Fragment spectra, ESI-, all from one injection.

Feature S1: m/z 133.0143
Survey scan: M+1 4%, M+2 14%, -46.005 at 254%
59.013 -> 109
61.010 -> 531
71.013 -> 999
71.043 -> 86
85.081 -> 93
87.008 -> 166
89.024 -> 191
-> The ion is C4H5O5-. RT = 369 s CE 40.
Annotated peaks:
89.024 C3H5O3-
87.008 C3H3O3-
71.013 C3H3O2-
59.013 C2H3O2-

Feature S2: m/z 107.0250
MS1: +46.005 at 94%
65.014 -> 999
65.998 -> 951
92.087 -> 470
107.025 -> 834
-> C5H3N2O-; most likely C5H4N2O as [M-H]-. No structure assigned. RT = 372 s CE 40.
Annotated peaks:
107.025 C5H3N2O- (precursor)
65.998 C3NO-
65.014 C3HN2-

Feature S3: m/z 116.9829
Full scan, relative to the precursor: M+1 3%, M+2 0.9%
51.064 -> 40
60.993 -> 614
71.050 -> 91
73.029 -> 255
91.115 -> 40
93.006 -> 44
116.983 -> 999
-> C3HO5-; most likely C3H2O5 as [M-H]-. No structure assigned. Likely class: Carboxylic acids and derivatives. RT = 374 s CE 40.
Ranked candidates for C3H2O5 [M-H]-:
O=C1OC(=O)C(O)O1 (in silico) 0.14
carboxy 2-oxoacetate, O=CC(=O)OC(=O)O 0.14
Mesoxalic acid, O=C(O)C(=O)C(=O)O 0.03
not listed 0.69
Annotated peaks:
116.983 C3HO5- (precursor)
60.993 CHO3-

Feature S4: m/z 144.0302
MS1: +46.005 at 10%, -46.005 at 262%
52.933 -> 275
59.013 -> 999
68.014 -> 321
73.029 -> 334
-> The ion is C5H6NO4-. RT = 377 s CE 40.
Annotated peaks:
73.029 C3H5O2-
68.014 C3H2NO-
59.013 C2H3O2-

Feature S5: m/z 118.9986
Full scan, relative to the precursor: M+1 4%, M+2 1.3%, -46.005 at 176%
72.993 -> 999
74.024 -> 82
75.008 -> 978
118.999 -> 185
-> The ion is C3H3O5-. RT = 377 s CE 40.
Annotated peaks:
118.999 C3H3O5- (precursor)
75.008 C2H3O3-
72.993 C2HO3-

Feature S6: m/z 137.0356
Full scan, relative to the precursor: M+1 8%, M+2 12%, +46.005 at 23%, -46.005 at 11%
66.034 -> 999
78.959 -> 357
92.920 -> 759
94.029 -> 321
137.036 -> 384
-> The ion is C6H5N2O2-. RT = 381 s CE 40.
Annotated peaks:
137.036 C6H5N2O2- (precursor)
94.029 C5H4NO-
66.034 C4H4N-

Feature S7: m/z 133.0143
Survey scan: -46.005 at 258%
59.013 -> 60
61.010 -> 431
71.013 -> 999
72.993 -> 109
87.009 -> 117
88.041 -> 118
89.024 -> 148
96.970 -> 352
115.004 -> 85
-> The ion is C4H5O5-. RT = 381 s CE 40.
Annotated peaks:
115.004 C4H3O4-
89.024 C3H5O3-
87.009 C3H3O3-
72.993 C2HO3-
71.013 C3H3O2-
59.013 C2H3O2-

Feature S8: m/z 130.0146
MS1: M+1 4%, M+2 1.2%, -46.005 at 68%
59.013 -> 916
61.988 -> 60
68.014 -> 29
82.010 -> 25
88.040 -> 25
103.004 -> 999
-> The ion is C4H4NO4-. RT = 382 s CE 40.
Annotated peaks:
103.004 C3H3O4-
59.013 C2H3O2-

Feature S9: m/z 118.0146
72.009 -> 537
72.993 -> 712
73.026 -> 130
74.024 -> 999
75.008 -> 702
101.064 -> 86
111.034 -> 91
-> The ion is C3H4NO4-. RT = 384 s CE 40.
Annotated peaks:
75.008 C2H3O3-
74.024 C2H4NO2-
72.993 C2HO3-
72.009 C2H2NO2-

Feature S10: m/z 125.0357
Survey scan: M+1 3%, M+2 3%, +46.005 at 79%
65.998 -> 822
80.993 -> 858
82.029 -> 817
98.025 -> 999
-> C5H5N2O2-; most likely C5H6N2O2 as [M-H]-. No structure assigned. RT = 385 s CE 40.
Ranked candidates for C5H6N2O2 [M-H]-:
Thymine, Cc1cnc(O)nc1O 0.17
6-methyl-1H-pyrimidine-2,4-dione, Cc1cc(=O)[nH]c(=O)[nH]1 0.05
5-hydroxy-6-methyl-1H-pyrimidin-2-one, Cc1[nH]c(=O)ncc1O 0.04
not listed 0.74
Annotated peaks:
98.025 C4H4NO2-
82.029 C4H4NO-
65.998 C3NO-

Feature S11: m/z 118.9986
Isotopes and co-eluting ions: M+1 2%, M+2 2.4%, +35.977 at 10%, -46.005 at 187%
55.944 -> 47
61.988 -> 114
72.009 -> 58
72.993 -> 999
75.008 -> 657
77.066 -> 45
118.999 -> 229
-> The ion is C3H3O5-. RT = 388 s CE 40.
Annotated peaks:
118.999 C3H3O5- (precursor)
75.008 C2H3O3-
72.993 C2HO3-

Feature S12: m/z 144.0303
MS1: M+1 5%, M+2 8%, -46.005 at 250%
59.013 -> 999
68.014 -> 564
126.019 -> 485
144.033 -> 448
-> The ion is C5H6NO4-. RT = 388 s CE 40.
Annotated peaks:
126.019 C5H4NO3-
68.014 C3H2NO-
59.013 C2H3O2-

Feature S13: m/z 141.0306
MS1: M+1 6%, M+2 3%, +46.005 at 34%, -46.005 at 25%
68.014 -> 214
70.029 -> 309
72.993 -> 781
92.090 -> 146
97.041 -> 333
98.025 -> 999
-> The ion is C5H5N2O3-. RT = 389 s CE 40.
Annotated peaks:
98.025 C4H4NO2-
97.041 C4H5N2O-
72.993 C2HO3-
70.029 C3H4NO-
68.014 C3H2NO-

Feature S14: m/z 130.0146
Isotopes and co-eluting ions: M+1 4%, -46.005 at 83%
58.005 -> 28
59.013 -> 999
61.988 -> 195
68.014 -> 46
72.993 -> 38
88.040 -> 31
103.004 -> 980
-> The ion is C4H4NO4-. RT = 393 s CE 40.
Annotated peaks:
103.004 C3H3O4-
68.014 C3H2NO-
59.013 C2H3O2-

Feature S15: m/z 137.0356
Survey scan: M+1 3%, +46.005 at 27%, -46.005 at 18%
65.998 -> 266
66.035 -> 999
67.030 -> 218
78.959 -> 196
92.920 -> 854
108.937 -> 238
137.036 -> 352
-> The ion is C6H5N2O2-. RT = 395 s CE 40.
Annotated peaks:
137.036 C6H5N2O2- (precursor)
67.030 C3H3N2-
66.035 C4H4N-
65.998 C3NO-

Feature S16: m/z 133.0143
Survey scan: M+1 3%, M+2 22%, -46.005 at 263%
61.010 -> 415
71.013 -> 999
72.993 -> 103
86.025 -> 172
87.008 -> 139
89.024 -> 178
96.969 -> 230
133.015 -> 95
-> The ion is C4H5O5-. RT = 395 s CE 40.
Annotated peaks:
133.015 C4H5O5- (precursor)
89.024 C3H5O3-
87.008 C3H3O3-
72.993 C2HO3-
71.013 C3H3O2-

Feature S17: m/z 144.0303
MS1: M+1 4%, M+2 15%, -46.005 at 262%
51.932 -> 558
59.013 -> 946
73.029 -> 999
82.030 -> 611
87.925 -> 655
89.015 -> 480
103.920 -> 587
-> The ion is C5H6NO4-. RT = 399 s CE 40.
Annotated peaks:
82.030 C4H4NO-
73.029 C3H5O2-
59.013 C2H3O2-

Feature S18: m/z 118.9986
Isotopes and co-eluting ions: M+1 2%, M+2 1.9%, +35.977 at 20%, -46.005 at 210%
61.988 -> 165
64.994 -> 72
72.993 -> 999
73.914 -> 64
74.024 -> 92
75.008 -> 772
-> The ion is C3H3O5-. RT = 399 s CE 40.
Annotated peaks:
75.008 C2H3O3-
72.993 C2HO3-

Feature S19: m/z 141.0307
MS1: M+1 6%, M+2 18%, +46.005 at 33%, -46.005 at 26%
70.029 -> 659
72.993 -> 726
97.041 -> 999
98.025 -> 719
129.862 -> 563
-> The ion is C5H5N2O3-. RT = 400 s CE 40.
Annotated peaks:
98.025 C4H4NO2-
97.041 C4H5N2O-
72.993 C2HO3-
70.029 C3H4NO-

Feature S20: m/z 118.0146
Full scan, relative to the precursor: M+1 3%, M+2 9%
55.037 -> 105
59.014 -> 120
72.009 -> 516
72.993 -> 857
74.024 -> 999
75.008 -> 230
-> The ion is C3H4NO4-. RT = 403 s CE 40.
Annotated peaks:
75.008 C2H3O3-
74.024 C2H4NO2-
72.993 C2HO3-
72.009 C2H2NO2-
59.014 C2H3O2-

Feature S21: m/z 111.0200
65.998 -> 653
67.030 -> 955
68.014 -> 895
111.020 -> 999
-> C4H3N2O2-; most likely C4H4N2O2 as [M-H]-. No structure assigned. RT = 403 s CE 40.
Ranked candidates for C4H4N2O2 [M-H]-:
Uracil, O=c1cc[nH]c(=O)[nH]1 0.17
4-hydroxy-1H-pyrimidin-6-one, O=c1cc(O)nc[nH]1 0.16
3-aminopyrrole-2,5-dione, NC1=CC(=O)NC1=O 0.06
not listed 0.61
Annotated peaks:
111.020 C4H3N2O2- (precursor)
68.014 C3H2NO-
67.030 C3H3N2-
65.998 C3NO-

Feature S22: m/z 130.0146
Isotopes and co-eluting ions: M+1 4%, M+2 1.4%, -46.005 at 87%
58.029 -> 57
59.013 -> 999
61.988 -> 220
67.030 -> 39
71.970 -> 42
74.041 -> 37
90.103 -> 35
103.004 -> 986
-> The ion is C4H4NO4-. RT = 404 s CE 40.
Annotated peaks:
103.004 C3H3O4-
59.013 C2H3O2-
58.029 C2H4NO-

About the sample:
Organism: Canis lupus familiaris
Instrument: Thermo Q Exactive Orbitrap
Study design: Serum metabolomes of diabetic dogs were compared with breed-matched healthy control dogs to test whether they resemble human type 1 diabetes. Untargeted LC-MS was run in positive and negative ion modes.
Run details: material: serum; chromatography: Reversed phase; ACE Excel 2 C18-PFP (100 x 2.1mm, 2um)
Title: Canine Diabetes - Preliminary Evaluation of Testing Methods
